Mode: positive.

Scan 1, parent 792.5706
89.059(24.1)
96.088(18.8)
133.084(21.0)
177.105(9.4)
184.072(21.3) = C5H15NO4P+
247.254(9.1)
308.295(9.7) = C20H38NO+
367.847(9.1)
603.531(12.9) = C39H71O4+ (loss of C3H12NO6P)
604.534(9.7)
605.551(97.2) = C39H73O4+ (loss of C3H10NO6P)
605.604(16.0)
606.555(58.6) = C35H77NO4P+ (loss of C7H6O6)
607.559(15.4)
726.335(12.2)
790.381(10.7)
790.559(32.0)
792.567(100.0) = precursor
Best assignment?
Lipid PS 36:0 (C42H82NO10P, [M+H]+); chains and positions are not fixed. Estimated probability 0.91. tR 7.1 min.

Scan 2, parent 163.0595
83.011(7.3) = C4H3O2+ (loss of C2H8O3)
83.047(13.4)
84.008(3.9)
85.028(21.4) = C4H5O2+ (loss of C2H6O3)
91.956(3.2)
97.029(10.4) = C5H5O2+ (loss of CH6O3)
99.043(35.9) = C5H7O2+ (loss of CH2O2 + H2O)
105.033(2.7)
115.039(14.6) = C5H7O3+ (loss of CH4O2)
117.054(100.0) = C5H9O3+ (loss of CH2O2)
118.060(9.1)
119.086(4.3)
119.974(4.3)
127.038(30.4) = C6H7O3+ (loss of 2 H2O)
135.043(3.7)
135.067(3.2)
145.046(10.6)
163.060(31.4) = precursor
What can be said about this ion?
Ion formula C6H11O5+; adduct and structure open. Estimated probability 1.00. tR 7.3 min.

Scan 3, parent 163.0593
81.032(6.0) = C5H5O+ (loss of CH6O4)
83.048(6.9) = C5H7O+ (loss of CH4O4)
84.959(4.0)
85.027(16.1) = C4H5O2+ (loss of C2H6O3)
87.044(3.6)
97.026(11.2)
99.043(37.5) = C5H7O2+ (loss of CH2O2 + H2O)
101.021(5.6)
101.059(3.2)
103.028(3.6)
115.032(4.3)
117.054(100.0) = C5H9O3+ (loss of CH2O2)
127.038(19.9) = C6H7O3+ (loss of 2 H2O)
128.042(3.9)
135.062(5.0)
139.982(3.6)
145.048(21.6) = C6H9O4+ (loss of H2O)
163.059(38.1) = precursor
Which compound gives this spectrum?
Ion formula C6H11O5+; adduct and structure open. Estimated probability 1.00. tR 7.3 min.

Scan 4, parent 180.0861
85.028(9.3) = C4H5O2+ (loss of C2H9NO3)
86.033(4.9)
89.061(4.3) = C4H9O2+ (loss of C2H5NO3)
115.045(3.1)
117.055(8.9) = C5H9O3+ (loss of CH5NO2)
127.036(10.2)
134.979(2.8)
135.971(3.3)
137.095(2.5)
139.021(3.3)
145.023(3.7)
145.051(22.2)
161.099(2.7)
163.060(100.0) = C6H11O5+ (loss of NH3)
164.063(3.1)
180.085(40.3) = precursor
Which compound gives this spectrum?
Ion formula C6H14NO5+; adduct and structure open. Another ion of the same compound would help confirm this. Estimated probability 0.96. tR 7.3 min.

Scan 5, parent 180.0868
82.029(5.8)
85.029(10.7) = C4H5O2+ (loss of C2H9NO3)
99.041(10.2)
101.022(5.1) = C4H5O3+ (loss of C2H9NO2)
103.034(5.6)
112.065(5.6)
117.054(20.0) = C5H9O3+ (loss of CH5NO2)
118.053(5.3)
127.037(18.1)
135.993(4.9)
145.038(7.2)
145.051(7.4)
162.082(13.3)
163.060(100.0) = C6H11O5+ (loss of NH3)
163.094(8.4)
163.132(5.6)
164.061(7.2)
180.086(54.2) = precursor
What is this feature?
Ion formula C6H14NO5+; adduct and structure open. Another ion of the same compound would help confirm this. Estimated probability 0.93. tR 7.3 min.

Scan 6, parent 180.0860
85.029(27.7) = C4H5O2+ (loss of C2H9NO3)
99.045(4.2) = C5H7O2+ (loss of CH7NO3)
101.096(4.6)
105.058(4.2)
112.070(6.6)
113.984(6.8)
117.054(31.5) = C5H9O3+ (loss of CH5NO2)
121.064(5.0)
127.040(10.2) = C6H7O3+ (loss of 2 H2O + NH3)
135.069(6.4)
137.065(4.4)
139.961(10.8)
145.047(36.5)
155.999(5.0)
162.093(5.0)
163.059(100.0) = C6H11O5+ (loss of NH3)
164.064(5.0)
180.086(66.3) = precursor
Annotation?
Ion formula C6H14NO5+; adduct and structure open. Another ion of the same compound would help confirm this. Estimated probability 0.97. tR 7.3 min.

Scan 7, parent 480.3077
93.070(3.6)
111.074(3.8)
137.135(3.8)
153.130(3.8)
248.015(3.5)
276.847(3.8)
289.211(5.3)
310.962(3.8)
317.099(3.4)
326.312(4.3)
337.277(4.9)
339.288(100.0) = C21H39O3+ (loss of C2H8NO4P)
340.293(20.7)
341.297(3.5)
394.921(5.2)
457.308(4.5)
467.361(13.4)
480.311(26.8) = precursor
Which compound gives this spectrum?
lysophosphatidylethanolamine; LPE 18:1; C23H46NO7P; [M+H]+. The chain is known only by its carbons and double bonds. tR 7.4 min.

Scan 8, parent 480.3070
82.940(5.0)
135.083(5.6)
273.238(5.6)
331.886(5.2)
339.241(9.4)
339.291(100.0) = C21H39O3+ (loss of C2H8NO4P)
340.290(28.1)
341.300(8.8)
368.972(5.6)
378.860(6.8)
394.974(5.4)
420.903(7.4)
441.859(7.2)
462.299(5.6) = C23H45NO6P+ (loss of H2O)
467.345(17.3)
471.240(6.8)
478.278(7.8)
480.307(10.8) = precursor
Identity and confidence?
[M+H]+ of LPE 18:1, C23H46NO7P (rule-based lipid annotation). tR 7.4 min.

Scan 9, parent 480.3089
133.998(8.6)
165.075(15.5)
216.051(9.8)
221.094(8.0)
247.251(8.0)
278.944(11.6)
308.294(12.5) = C20H38NO+ (loss of C3H9O6P)
330.838(9.5)
339.288(100.0) = C21H39O3+ (loss of C2H8NO4P)
340.297(20.2)
347.089(9.5)
373.037(8.0)
419.155(9.8)
462.844(9.5)
463.379(13.1)
467.333(14.9)
467.364(8.6)
480.310(29.5) = precursor
Best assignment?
lysophosphatidylethanolamine; LPE 18:1; C23H46NO7P; [M+H]+. tR 7.4 min.

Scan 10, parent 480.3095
83.091(7.6)
95.084(11.4) = C7H11+
139.081(9.5)
149.141(9.0)
252.873(7.9)
308.289(10.3)
338.953(9.8)
339.287(100.0) = C21H39O3+ (loss of C2H8NO4P)
340.294(28.8)
370.177(9.2)
381.974(7.9)
390.135(7.9)
392.769(10.9)
405.235(8.2)
428.174(9.8)
465.424(7.9)
470.882(7.9)
478.347(7.3)
Identity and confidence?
Fragments are those of a lysophosphatidylethanolamine. Mass fits LPE 18:1, C23H46NO7P, as [M+H]+. tR 7.4 min.

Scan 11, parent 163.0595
75.047(4.6)
81.036(2.9)
83.051(2.5)
85.029(17.0) = C4H5O2+ (loss of C2H6O3)
87.043(4.8) = C4H7O2+ (loss of C2H4O3)
97.028(5.1) = C5H5O2+ (loss of CH6O3)
99.043(22.8) = C5H7O2+ (loss of CH2O2 + H2O)
101.029(2.9)
103.037(4.2) = C4H7O3+ (loss of C2H4O2)
115.038(12.5) = C5H7O3+ (loss of CH4O2)
117.054(100.0) = C5H9O3+ (loss of CH2O2)
118.059(11.7)
127.037(25.3) = C6H7O3+ (loss of 2 H2O)
135.068(10.5)
140.032(3.7)
145.049(22.2) = C6H9O4+ (loss of H2O)
147.066(2.9)
163.059(37.1) = precursor
Which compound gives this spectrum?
Ion formula C6H11O5+; adduct and structure open. Estimated probability 1.00. tR 7.6 min.

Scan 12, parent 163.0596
83.012(5.9) = C4H3O2+ (loss of C2H8O3)
83.048(5.0) = C5H7O+ (loss of CH4O4)
85.027(8.9) = C4H5O2+ (loss of C2H6O3)
87.042(3.4)
91.038(5.4) = C3H7O3+ (loss of C3H4O2)
97.029(5.5) = C5H5O2+ (loss of CH6O3)
99.043(23.0) = C5H7O2+ (loss of CH2O2 + H2O)
115.038(5.2) = C5H7O3+ (loss of CH4O2)
117.053(100.0) = C5H9O3+ (loss of CH2O2)
118.052(2.1)
127.040(24.2) = C6H7O3+ (loss of 2 H2O)
135.061(3.5)
145.027(2.9)
145.048(17.5) = C6H9O4+ (loss of H2O)
146.053(3.6)
147.059(2.9)
155.177(2.4)
163.059(34.0) = precursor
Best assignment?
Ion formula C6H11O5+; adduct and structure open. Estimated probability 1.00. tR 7.6 min.

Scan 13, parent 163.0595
81.036(5.6)
83.012(10.2) = C4H3O2+ (loss of C2H8O3)
84.953(3.3)
85.026(7.2)
97.010(2.9)
97.026(6.0)
99.043(27.1) = C5H7O2+ (loss of CH2O2 + H2O)
103.044(3.6)
105.035(3.4)
105.056(2.9)
117.054(100.0) = C5H9O3+ (loss of CH2O2)
118.053(9.1)
127.038(29.5) = C6H7O3+ (loss of 2 H2O)
129.053(3.0)
135.064(5.1) = C5H11O4+ (loss of CO)
145.047(18.7)
145.085(3.8)
163.059(38.4) = precursor
Annotation?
Ion formula C6H11O5+; adduct and structure open. Estimated probability 1.00. tR 7.6 min.

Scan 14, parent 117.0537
81.034(5.1) = C5H5O+ (loss of 2 H2O)
87.046(6.1)
95.031(6.7)
99.044(40.9) = C5H7O2+ (loss of H2O)
117.054(100.0) = precursor
Which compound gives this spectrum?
Likely formula C5H8O3 ([M+H]+, ion C5H9O3+). Estimated probability 0.93. tR 7.7 min.

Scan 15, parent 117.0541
75.023(3.8)
81.033(10.1) = C5H5O+ (loss of 2 H2O)
97.025(5.3)
98.985(5.9)
99.043(19.2) = C5H7O2+ (loss of H2O)
117.055(100.0) = precursor
Annotation?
Likely formula C5H8O3 ([M+H]+, ion C5H9O3+). Estimated probability 0.90. tR 7.8 min.
Candidates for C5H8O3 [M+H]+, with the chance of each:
- 2,5-dioxabicyclo[2.2.1]heptan-7-ol, OC1C2COC1CO2 9%
- 5-hydroxy-5-methyloxolan-3-one, CC1(O)CC(=O)CO1 3%
- other 88%

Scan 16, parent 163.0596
81.032(2.5)
83.048(7.9) = C5H7O+ (loss of CH4O4)
85.027(11.2)
87.043(10.2) = C4H7O2+ (loss of C2H4O3)
91.030(2.7)
97.025(4.7)
99.043(48.8) = C5H7O2+ (loss of CH2O2 + H2O)
100.045(4.4)
101.025(7.4)
113.961(3.9)
115.039(14.9) = C5H7O3+ (loss of CH4O2)
116.967(3.8)
117.054(100.0) = C5H9O3+ (loss of CH2O2)
127.037(20.6)
135.064(5.9) = C5H11O4+ (loss of CO)
141.072(3.1)
145.049(12.4) = C6H9O4+ (loss of H2O)
163.059(24.0) = precursor
Best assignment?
Ion formula C6H11O5+; adduct and structure open. Estimated probability 1.00. tR 8.1 min.

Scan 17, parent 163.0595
83.048(4.3) = C5H7O+ (loss of CH4O4)
85.028(12.7) = C4H5O2+ (loss of C2H6O3)
97.022(6.2)
99.044(28.3) = C5H7O2+ (loss of CH2O2 + H2O)
101.022(5.9) = C4H5O3+ (loss of C2H6O2)
103.035(4.2)
115.038(10.5) = C5H7O3+ (loss of CH4O2)
116.041(2.6)
117.054(100.0) = C5H9O3+ (loss of CH2O2)
118.059(3.4)
127.039(22.3) = C6H7O3+ (loss of 2 H2O)
131.021(3.4)
135.062(3.5)
145.048(21.5) = C6H9O4+ (loss of H2O)
146.050(2.6)
147.064(3.9)
151.049(2.5)
163.059(43.7) = precursor
What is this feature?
Ion formula C6H11O5+; adduct and structure open. Estimated probability 1.00. tR 8.1 min.

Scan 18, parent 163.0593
83.051(4.1)
85.028(26.3) = C4H5O2+ (loss of C2H6O3)
87.042(6.4)
88.045(3.9)
97.029(6.0) = C5H5O2+ (loss of CH6O3)
99.044(50.0) = C5H7O2+ (loss of CH2O2 + H2O)
101.023(5.1) = C4H5O3+ (loss of C2H6O2)
103.038(12.3) = C4H7O3+ (loss of C2H4O2)
109.027(3.0)
115.032(4.1)
117.054(100.0) = C5H9O3+ (loss of CH2O2)
118.058(13.7)
127.038(26.9) = C6H7O3+ (loss of 2 H2O)
135.063(7.6) = C5H11O4+ (loss of CO)
140.032(3.7)
143.998(3.9)
145.048(21.9)
163.062(44.3)
What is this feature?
Ion formula C6H11O5+; adduct and structure open. Estimated probability 1.00. tR 8.1 min.

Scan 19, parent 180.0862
83.043(12.2)
85.029(16.2) = C4H5O2+ (loss of C2H9NO3)
85.099(11.3)
103.076(7.9) = C5H11O2+ (loss of CH3NO3)
115.041(8.3)
117.054(49.0) = C5H9O3+ (loss of CH5NO2)
118.054(7.0)
145.049(38.1) = C6H9O4+ (loss of H2O + NH3)
151.022(7.6)
152.059(8.3)
155.976(14.9)
160.035(10.6)
162.077(10.6) = C6H12NO4+ (loss of H2O)
162.093(18.2)
163.060(100.0) = C6H11O5+ (loss of NH3)
163.088(19.9)
164.057(7.6)
180.086(96.7) = precursor
What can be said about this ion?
Ion formula C6H14NO5+; adduct and structure open. Estimated probability 0.98. tR 8.4 min.

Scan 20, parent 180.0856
85.028(17.0) = C4H5O2+ (loss of C2H9NO3)
99.044(11.5) = C5H7O2+ (loss of CH7NO3)
117.053(69.6) = C5H9O3+ (loss of CH5NO2)
127.039(27.3) = C6H7O3+ (loss of 2 H2O + NH3)
129.046(7.3)
138.097(14.0)
139.965(6.4)
140.958(9.1)
144.064(6.7) = C6H10NO3+ (loss of 2 H2O)
144.082(6.4)
145.041(14.0)
162.077(21.0) = C6H12NO4+ (loss of H2O)
163.059(94.8) = C6H11O5+ (loss of NH3)
163.096(6.1)
164.071(9.1)
165.052(9.4)
167.069(6.4)
180.087(100.0) = precursor
What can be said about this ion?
Ion formula C6H14NO5+; adduct and structure open. Estimated probability 0.99. tR 8.4 min.

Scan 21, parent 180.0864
85.029(13.9) = C4H5O2+ (loss of C2H9NO3)
103.040(7.6)
117.057(14.8)
118.050(4.6)
127.040(32.8) = C6H7O3+ (loss of 2 H2O + NH3)
145.051(26.5)
147.059(5.5)
162.091(14.2)
163.060(100.0) = C6H11O5+ (loss of NH3)
168.956(5.7)
180.088(60.9) = precursor
What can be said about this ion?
Ion formula C6H14NO5+; adduct and structure open. Estimated probability 0.99. tR 8.4 min.
Candidates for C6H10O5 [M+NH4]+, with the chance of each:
- Meglutol, CC(O)(CC(=O)O)CC(=O)O 16%
- conduritol b epoxide, OC1C(O)C(O)C2OC2C1O 6%
- 1,6-anhydro-b-glucose, OC1C2COC(O2)C(O)C1O 5%
- 3,6-anhydro-galactose, OC1OC2COC(C1O)C2O 5%
- 2-deoxy-glucono-1,5-lactone, O=C1CC(O)C(O)C(CO)O1 4%
- other 64%

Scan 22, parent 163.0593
83.014(3.2)
83.048(6.4) = C5H7O+ (loss of CH4O4)
85.027(14.5) = C4H5O2+ (loss of C2H6O3)
97.028(5.9) = C5H5O2+ (loss of CH6O3)
99.042(25.6) = C5H7O2+ (loss of CH2O2 + H2O)
100.056(2.7)
103.036(4.5)
115.038(3.2)
117.054(100.0) = C5H9O3+ (loss of CH2O2)
118.056(4.6)
127.039(19.1) = C6H7O3+ (loss of 2 H2O)
135.065(3.2)
137.984(3.0)
145.014(2.8)
145.046(19.8)
146.049(4.6)
147.066(5.4)
163.058(51.4) = precursor
What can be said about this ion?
Ion formula C6H11O5+; adduct and structure open. Estimated probability 1.00. tR 8.6 min.

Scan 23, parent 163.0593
81.029(5.1)
83.048(10.2) = C5H7O+ (loss of CH4O4)
85.028(21.5) = C4H5O2+ (loss of C2H6O3)
87.045(10.0) = C4H7O2+ (loss of C2H4O3)
97.028(13.1) = C5H5O2+ (loss of CH6O3)
99.044(34.2) = C5H7O2+ (loss of CH2O2 + H2O)
101.025(6.6)
103.037(9.0)
105.054(5.9) = C4H9O3+ (loss of C2H2O2)
114.022(7.0)
115.035(11.3)
117.054(100.0) = C5H9O3+ (loss of CH2O2)
122.057(4.9)
127.040(46.7) = C6H7O3+ (loss of 2 H2O)
129.058(6.1)
140.029(10.0)
145.049(50.6) = C6H9O4+ (loss of H2O)
163.057(19.7)
Identity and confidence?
Ion formula C6H11O5+; adduct and structure open. Estimated probability 1.00. tR 8.7 min.

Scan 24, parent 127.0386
81.032(4.5) = C5H5O+ (loss of CH2O2)
84.055(5.0)
84.959(7.3)
85.030(4.0) = C4H5O2+ (loss of C2H2O)
99.043(7.6) = C5H7O2+ (loss of CO)
100.006(3.1)
102.968(6.2)
103.015(5.6)
109.027(11.6) = C6H5O2+ (loss of H2O)
127.039(100.0) = precursor
What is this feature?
Ion formula C6H7O3+; adduct and structure open. Estimated probability 0.92. tR 8.7 min.

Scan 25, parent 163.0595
75.040(6.2)
83.011(5.6) = C4H3O2+ (loss of C2H8O3)
83.048(6.0) = C5H7O+ (loss of CH4O4)
85.028(27.9) = C4H5O2+ (loss of C2H6O3)
87.043(11.1) = C4H7O2+ (loss of C2H4O3)
91.039(3.5)
97.025(8.2)
99.042(31.0)
109.022(3.5)
115.038(8.9) = C5H7O3+ (loss of CH4O2)
117.053(100.0) = C5H9O3+ (loss of CH2O2)
118.058(6.3)
119.018(3.7)
127.039(27.3) = C6H7O3+ (loss of 2 H2O)
128.011(3.1)
135.059(3.2)
145.050(13.7) = C6H9O4+ (loss of H2O)
163.058(38.3) = precursor
What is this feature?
Ion formula C6H11O5+; adduct and structure open. Estimated probability 1.00. tR 8.7 min.

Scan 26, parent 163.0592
83.050(15.4) = C5H7O+ (loss of CH4O4)
85.028(16.7) = C4H5O2+ (loss of C2H6O3)
86.031(4.7)
87.043(8.0) = C4H7O2+ (loss of C2H4O3)
97.991(5.0)
99.043(58.5) = C5H7O2+ (loss of CH2O2 + H2O)
101.028(8.7)
103.023(5.2)
105.006(5.9)
115.040(11.0) = C5H7O3+ (loss of CH4O2)
117.054(100.0) = C5H9O3+ (loss of CH2O2)
118.058(11.0)
127.038(27.1) = C6H7O3+ (loss of 2 H2O)
127.170(6.7)
128.037(11.9)
129.056(8.0)
145.046(12.9)
163.061(69.9) = precursor
What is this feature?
Ion formula C6H11O5+; adduct and structure open. Estimated probability 1.00. tR 8.7 min.

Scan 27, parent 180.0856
84.959(7.7)
87.045(8.7) = C4H7O2+ (loss of C2H7NO3)
96.968(4.6)
97.027(7.5) = C5H5O2+ (loss of CH9NO3)
117.016(11.3)
117.053(24.2) = C5H9O3+ (loss of CH5NO2)
127.042(5.1)
128.028(3.6)
145.020(6.4)
145.049(35.7) = C6H9O4+ (loss of H2O + NH3)
162.088(13.1)
163.025(7.2)
163.058(100.0) = C6H11O5+ (loss of NH3)
163.131(4.9)
164.064(21.6)
180.087(100.0) = precursor
Identity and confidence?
Likely formula C6H10O5 ([M+NH4]+, ion C6H14NO5+). Estimated probability 0.96. tR 8.9 min.
Candidates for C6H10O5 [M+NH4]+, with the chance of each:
- 1,6-anhydro-b-glucose, OC1C2COC(O2)C(O)C1O 7%
- 1,5-Anhydro-fructose, O=C1COC(CO)C(O)C1O 7%
- 3,4,5-trihydroxy-6-methyloxan-2-one, CC1OC(=O)C(O)C(O)C1O 7%
- 3,4,5-trihydroxy-3-methyloxan-2-one, CC1(O)C(=O)OCC(O)C1O 3%
- other 76%

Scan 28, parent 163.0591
75.044(4.6) = C3H7O2+ (loss of C3H4O3)
83.048(9.1) = C5H7O+ (loss of CH4O4)
84.020(5.0)
85.027(13.4) = C4H5O2+ (loss of C2H6O3)
87.042(3.6)
91.038(3.5)
97.028(7.6) = C5H5O2+ (loss of CH6O3)
99.043(31.0) = C5H7O2+ (loss of CH2O2 + H2O)
102.970(3.3)
105.019(5.8) = C3H5O4+ (loss of C3H6O)
115.039(13.3) = C5H7O3+ (loss of CH4O2)
117.054(100.0) = C5H9O3+ (loss of CH2O2)
119.048(3.6)
127.037(18.7)
135.069(7.9)
145.051(18.7)
149.060(2.3)
163.061(31.1) = precursor
Identity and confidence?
Ion formula C6H11O5+; adduct and structure open. Estimated probability 1.00. tR 9.2 min.

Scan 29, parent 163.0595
81.033(12.2) = C5H5O+ (loss of CH6O4)
83.010(11.1)
85.025(18.1)
86.028(6.8)
87.026(6.2)
97.028(7.4) = C5H5O2+ (loss of CH6O3)
99.044(38.5) = C5H7O2+ (loss of CH2O2 + H2O)
100.047(5.4)
101.020(8.3)
104.020(4.1)
111.044(6.2)
117.054(100.0) = C5H9O3+ (loss of CH2O2)
118.057(8.7)
121.044(4.5)
127.039(49.5) = C6H7O3+ (loss of 2 H2O)
145.040(3.7)
145.057(8.7)
163.061(28.7) = precursor
Which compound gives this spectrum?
Ion formula C6H11O5+; adduct and structure open. Estimated probability 1.00. tR 9.2 min.

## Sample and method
Source: Homo sapiens
Acquired on: maXis
This injection: blank or medium control
Study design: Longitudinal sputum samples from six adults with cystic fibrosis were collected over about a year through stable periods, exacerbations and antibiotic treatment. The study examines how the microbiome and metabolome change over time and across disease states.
Clinical group: cystic fibrosis
Extract: ethyl acetate and methanol
Material: sputum
Method: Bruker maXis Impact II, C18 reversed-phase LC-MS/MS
Study: Longitudinal CF Sputum Samples
Repository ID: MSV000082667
